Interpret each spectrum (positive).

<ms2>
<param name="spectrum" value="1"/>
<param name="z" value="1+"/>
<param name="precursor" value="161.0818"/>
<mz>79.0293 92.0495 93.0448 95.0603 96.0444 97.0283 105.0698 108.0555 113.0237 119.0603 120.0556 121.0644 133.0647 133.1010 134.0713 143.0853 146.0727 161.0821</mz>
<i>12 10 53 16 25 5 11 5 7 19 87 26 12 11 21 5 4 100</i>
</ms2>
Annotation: Composition C8H9N4+; not identified further. (p = 1.00). It comes off at 0.1 min.
Fragment ions: 79.0293 C4H3N2+; 92.0495 C6H6N+; 93.0448 C5H5N2+; 95.0603 C5H7N2+; 108.0555 C5H6N3+; 119.0603 C7H7N2+; 120.0556 C6H6N3+; 121.0644 C6H7N3+•; 134.0713 C7H8N3+; 161.0821 C8H9N4+ (precursor)

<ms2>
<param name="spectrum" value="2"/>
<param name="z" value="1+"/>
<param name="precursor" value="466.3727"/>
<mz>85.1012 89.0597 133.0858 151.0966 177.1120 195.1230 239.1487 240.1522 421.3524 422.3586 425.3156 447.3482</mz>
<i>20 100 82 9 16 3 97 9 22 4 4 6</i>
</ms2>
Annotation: C24H52NO7+; most likely C24H48O7 as [M+NH4]+. No structure assigned. Likely class: Carboxylic acids and derivatives. (p = 0.96). It comes off at 2.7 min.
Fragment ions: 85.1012 C6H13+; 151.0966 C6H15O4+; 239.1487 C10H23O6+; 421.3524 C23H49O6+

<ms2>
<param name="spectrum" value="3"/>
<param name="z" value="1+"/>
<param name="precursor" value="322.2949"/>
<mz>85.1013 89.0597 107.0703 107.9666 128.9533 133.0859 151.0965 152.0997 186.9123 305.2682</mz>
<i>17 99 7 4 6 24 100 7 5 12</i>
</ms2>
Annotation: C17H40NO4+; most likely C17H36O4 as [M+NH4]+. No structure assigned. (p = 0.98). It comes off at 2.4 min.
Fragment ions: 85.1013 C6H13+; 107.0703 C4H11O3+; 151.0965 C6H15O4+; 305.2682 C17H37O4+
Candidates for C17H36O4 [M+NH4]+, with the chance of each: 2-[2-(2-undecoxyethoxy)ethoxy]ethanol, CCCCCCCCCCCOCCOCCOCCO: 51%; 2-[2-[2-(9-methyldecoxy)ethoxy]ethoxy]ethanol, CC(C)CCCCCCCCOCCOCCOCCO: 7%; not listed: 42%

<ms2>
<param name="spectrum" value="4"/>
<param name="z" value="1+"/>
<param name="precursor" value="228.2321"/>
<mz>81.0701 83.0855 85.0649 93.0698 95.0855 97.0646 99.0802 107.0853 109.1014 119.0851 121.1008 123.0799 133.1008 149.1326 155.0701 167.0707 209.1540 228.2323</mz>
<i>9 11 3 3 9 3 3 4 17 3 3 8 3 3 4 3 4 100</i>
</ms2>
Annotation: Composition C14H30NO+; not identified further. (p = 0.94). It comes off at 0.1 min.
Fragment ions: 81.0701 C6H9+; 83.0855 C6H11+; 85.0649 C5H9O+; 93.0698 C7H9+; 95.0855 C7H11+; 97.0646 C6H9O+; 99.0802 C6H11O+; 107.0853 C8H11+; 109.1014 C8H13+; 121.1008 C9H13+; 228.2323 C14H30NO+ (precursor)

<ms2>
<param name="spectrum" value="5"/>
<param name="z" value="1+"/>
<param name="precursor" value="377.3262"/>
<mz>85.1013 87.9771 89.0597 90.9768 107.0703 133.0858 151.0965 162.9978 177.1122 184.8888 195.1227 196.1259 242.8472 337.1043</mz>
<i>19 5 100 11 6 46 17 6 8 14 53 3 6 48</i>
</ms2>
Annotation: C21H45O5+; most likely C21H44O5 as [M+H]+. No structure assigned. (p = 0.95). It comes off at 2.6 min.
Fragment ions: 85.1013 C6H13+; 107.0703 C4H11O3+; 151.0965 C6H15O4+; 195.1227 C8H19O5+
Candidates for C21H44O5 [M+H]+, with the chance of each: 2-[2-[2-(2-tridecoxyethoxy)ethoxy]ethoxy]ethanol, CCCCCCCCCCCCCOCCOCCOCCOCCO: 46%; 2-[2-[2-[2-(11-methyldodecoxy)ethoxy]ethoxy]ethoxy]ethanol, CC(C)CCCCCCCCCCOCCOCCOCCOCCO: 3%; not listed: 51%

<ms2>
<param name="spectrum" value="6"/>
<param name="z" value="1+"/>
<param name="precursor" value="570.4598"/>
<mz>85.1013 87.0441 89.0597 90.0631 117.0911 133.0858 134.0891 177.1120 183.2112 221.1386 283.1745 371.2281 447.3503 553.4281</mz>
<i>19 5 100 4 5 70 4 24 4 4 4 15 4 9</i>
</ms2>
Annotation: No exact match. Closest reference: Polidocanol, CCCCCCCCCCCCOCCOCCOCCOCCOCCOCCOCCOCCOCCO ([M+NH4]+ 600.4681), shifted by -30.0106 (-CH2O). 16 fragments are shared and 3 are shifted. Formula C29H60O9, [M+NH4]+. The formula is firmer than the structure. It comes off at 2.5 min.
Fragment ions: 85.1013 C6H13+; 87.0441 C4H7O2+; 89.0597 C4H9O2+; 117.0911 C6H13O2+; 133.0858 C6H13O3+; 177.1120 C8H17O4+; 183.2112 C13H27+; 221.1386 C10H21O5+; 283.1745 C12H27O7+; 371.2281 C16H35O9+; 553.4281 C29H61O9+

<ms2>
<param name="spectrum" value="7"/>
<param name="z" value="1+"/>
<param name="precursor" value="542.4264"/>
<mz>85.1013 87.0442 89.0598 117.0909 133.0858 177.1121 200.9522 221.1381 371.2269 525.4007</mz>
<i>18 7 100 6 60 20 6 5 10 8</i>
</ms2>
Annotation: Level 3: related to the [M+NH4]+ ion of Polidocanol, CCCCCCCCCCCCOCCOCCOCCOCCOCCOCCOCCOCCOCCO, with -C3H6O (-58.0419 Da). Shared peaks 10, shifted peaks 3. Ion C27H60NO9+, neutral C27H56O9. The formula is firmer than the structure. It comes off at 2.4 min.
Fragment ions: 85.1013 C6H13+; 87.0442 C4H7O2+; 89.0598 C4H9O2+; 117.0909 C6H13O2+; 133.0858 C6H13O3+; 177.1121 C8H17O4+; 221.1381 C10H21O5+; 371.2269 C16H35O9+; 525.4007 C27H57O9+

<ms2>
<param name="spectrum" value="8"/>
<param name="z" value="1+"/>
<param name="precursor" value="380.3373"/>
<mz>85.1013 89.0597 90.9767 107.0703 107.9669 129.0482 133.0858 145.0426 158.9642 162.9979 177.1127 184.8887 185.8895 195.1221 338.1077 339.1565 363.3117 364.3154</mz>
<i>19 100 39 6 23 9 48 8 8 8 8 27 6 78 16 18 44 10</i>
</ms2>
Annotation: 3,6,9,12-Tetraoxatetracosan-1-ol, CCCCCCCCCCCCOCCOCCOCCOCCO or a close isomer (C20H42O5, [M+NH4]+). (p = 0.91). It comes off at 2.5 min.
Fragment ions: 85.1013 C6H13+; 107.0703 C4H11O3+; 195.1221 C8H19O5+; 363.3117 C20H43O5+
Candidates for C20H42O5 [M+NH4]+, with the chance of each: 3,6,9,12-Tetraoxatetracosan-1-ol, CCCCCCCCCCCCOCCOCCOCCOCCO: 40%; not listed: 60%

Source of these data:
Acquired on: Q Exactive
Run type: blank
Method: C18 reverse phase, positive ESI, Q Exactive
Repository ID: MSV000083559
